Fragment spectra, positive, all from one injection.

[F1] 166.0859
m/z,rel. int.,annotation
84.9602,3,
120.0808,100,C8H10N+ (loss of CH2O2)
131.0490,4,C9H7O+ (loss of H2O + NH3)
142.9668,11,
166.0857,10,C9H12NO2+ (precursor)
The ion is C9H12NO2+. Class: Carboxylic acids and derivatives. RT = 11.9 min

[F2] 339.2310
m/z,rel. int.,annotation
144.0806,24,
157.1008,9,C12H13+
159.1165,8,C12H15+
197.1318,7,C15H17+
211.1478,6,C16H19+
263.1783,5,
269.1896,10,C19H25O+ (loss of C4H6O)
279.2104,11,C21H27+ (loss of C2H4O2)
281.1892,15,C20H25O+ (loss of C3H6O)
295.2049,13,C21H27O+ (loss of C2H4O)
297.2207,6,C21H29O+ (loss of C2H2O)
303.2097,8,C23H27+ (loss of 2 H2O)
321.2206,59,C23H29O+ (loss of H2O)
339.2310,100,C23H31O2+ (precursor)
The ion is C23H31O2+. Possibly formed in the source. RT = 11.9 min

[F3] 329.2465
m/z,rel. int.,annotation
95.0859,20,C7H11+
107.0857,20,C8H11+
109.1013,19,C8H13+
121.1012,20,C9H13+
135.1167,28,C10H15+
147.1165,33,C11H15+
149.1323,21,C11H17+
161.1323,29,C12H17+
187.1478,13,C14H19+
201.1635,15,C15H21+
269.2258,21,C20H29+ (loss of C2H4O2)
293.2279,17,
311.2362,52,C22H31O+ (loss of H2O)
329.2469,100,C22H33O2+ (precursor)
The ion is C22H33O2+. RT = 11.9 min

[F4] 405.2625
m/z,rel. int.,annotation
81.0704,8,C6H9+
95.0859,10,C7H11+
107.0859,7,C8H11+
147.1167,7,C11H15+
159.1164,10,C12H15+
175.1116,8,C12H15O+
199.1479,7,C15H19+
305.2254,12,C23H29+
323.2360,21,C23H31O+ (loss of CH6O4)
333.2205,25,C24H29O+ (loss of H8O4)
341.2475,11,C23H33O2+ (loss of CH2O2 + H2O)
351.2313,100,C24H31O2+ (loss of 3 H2O)
369.2422,81,C24H33O3+ (loss of 2 H2O)
387.2525,41,C24H35O4+ (loss of H2O)
Ion C24H37O5+, likely [M+H]+ of C24H36O5; structure open. RT = 12.0 min.
Structure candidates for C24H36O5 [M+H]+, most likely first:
  12alpha-hydroxy-3,7-diketocholanic acid, CC(CCC(=O)O)C1CCC2C3C(=O)CC4CC(=O)CCC4(C)C3CC(O)C12C 0.15
  3alpha,12alpha-Dihydroxy-6-oxo-5beta-chol-7-en-24-oic Acid, CC(CCC(=O)O)C1CCC2C3=CC(=O)C4CC(O)CCC4(C)C3CC(O)C21C 0.09
  6,7-diketolithocholic acid, CC(CCC(=O)O)C1CCC2C3C(=O)C(=O)C4CC(O)CCC4(C)C3CCC12C 0.04
  3alpha-Hydroxy-1,7-dioxo-5beta-cholan-24-oic Acid, CC(CCC(=O)O)C1CCC2C3C(=O)CC4CC(O)CC(=O)C4(C)C3CCC12C 0.04
  2beta,3beta-Dihydroxy-6-oxo-5alpha-chol-7-en-24-oic acid, CC(CCC(=O)O)C1CCC2C3=CC(=O)C4CC(O)C(O)CC4(C)C3CCC21C 0.03
  none of these 0.65

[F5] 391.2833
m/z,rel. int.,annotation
81.0703,11,C6H9+
121.1011,9,C9H13+
133.1009,10,C10H13+
145.1009,11,C11H13+
147.1165,13,C11H15+
149.0231,10,C8H5O3+
159.1166,27,C12H15+
161.1323,16,C12H17+
173.1323,12,C13H17+
213.1634,13,C16H21+
319.2410,12,C24H31+ (loss of H8O4)
337.2518,40,C24H33O+ (loss of 3 H2O)
355.2623,100,C24H35O2+ (loss of 2 H2O)
373.2738,12,C24H37O3+ (loss of H2O)
Ion C24H39O4+, likely [M+H]+ of C24H38O4; structure open. Class: Steroids and steroid derivatives. RT = 12.0 min.
Structure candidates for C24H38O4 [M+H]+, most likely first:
  CC(CCC(=O)O)C1CCC2C3CC(=O)C4CC(O)CCC4(C)C3CCC12C 0.09
  3beta,7beta-Dihydroxychol-5-en-24-oic Acid, CC(CCC(=O)O)C1CCC2C3C(O)C=C4CC(O)CCC4(C)C3CCC12C 0.05
  none of these 0.86

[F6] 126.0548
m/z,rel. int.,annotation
55.0550,5,C4H7+ (loss of C2HNO2)
70.0656,4,
80.0499,16,C5H6N+ (loss of CH2O2)
81.0339,6,C5H5O+ (loss of CH3NO)
81.0703,5,
83.0494,4,
84.0448,100,C4H6NO+ (loss of C2H2O)
84.0812,4,
85.0764,10,
98.0604,12,C5H8NO+ (loss of CO)
108.0446,84,C6H6NO+ (loss of H2O)
109.0284,7,C6H5O2+ (loss of NH3)
110.0236,4,C5H4NO2+ (loss of CH4)
126.0549,56,C6H8NO2+ (precursor)
The ion is C6H8NO2+. RT = 12.0 min

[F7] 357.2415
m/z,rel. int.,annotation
121.1012,8,C9H13+
157.1011,7,C12H13+
159.1166,11,C12H15+
177.1273,7,C12H17O+
215.1427,10,
229.1584,8,
269.1895,13,
279.2104,7,C21H27+ (loss of C2H6O3)
281.1893,7,C20H25O+ (loss of C3H8O2)
297.2206,40,C21H29O+ (loss of C2H4O2)
311.2361,10,C22H31O+ (loss of CH2O2)
321.2207,44,C23H29O+ (loss of 2 H2O)
339.2311,100,C23H31O2+ (loss of H2O)
357.2409,29,C23H33O3+ (precursor)
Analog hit: 9-acetyl-17-hydroxy-10,14-dimethyl-20-oxahexacyclo[11.9.0.0<2,10>.0<4,9>.0<14, 19>.0<19,21>]docosane | CC(=O)C12CCCCC1CC1C3CC4OC45CC(O)CCC5(C)C3CCC12C | [M+H]+ | delta -30.0470 | -C2H6. Ion C23H33O3+, neutral C23H32O3. Treat the relationship as a lead only. RT = 12.1 min

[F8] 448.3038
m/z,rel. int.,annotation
76.0398,100,C2H6NO2+
159.1166,27,C12H15+
161.1324,17,C12H17+
173.1320,15,C13H17+
199.1478,16,C15H19+
299.2365,19,C21H31O+
319.2413,23,C24H31+
325.2516,23,C23H33O+
337.2518,79,C24H33O+
355.2624,55,C24H35O2+ (loss of C2H7NO3)
371.2573,74,C24H35O3+ (loss of C2H7NO2)
389.2678,22,C24H37O4+ (loss of C2H5NO)
412.2834,24,C26H38NO3+ (loss of 2 H2O)
430.2944,31,C26H40NO4+ (loss of H2O)
Ion C26H42NO5+, likely [M+H]+ of C26H41NO5; structure open. Class: Steroids and steroid derivatives. RT = 12.2 min.
Structure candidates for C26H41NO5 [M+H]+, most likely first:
  7-oxo-glycolithocholate, CC(CCC(=O)NCC(=O)O)C1CCC2C3C(=O)CC4CC(O)CCC4(C)C3CCC12C 0.18
  CC(CCC(=O)NCC(=O)O)C1CCC2C3CC(=O)C4CC(O)CCC4(C)C3CCC12C (in silico) 0.03
  none of these 0.79

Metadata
Organism or sample type: Mus musculus
Treatment: high-fat diet
Data set: The effect of Hyperoside in High-fat Fed mus on Metabolism
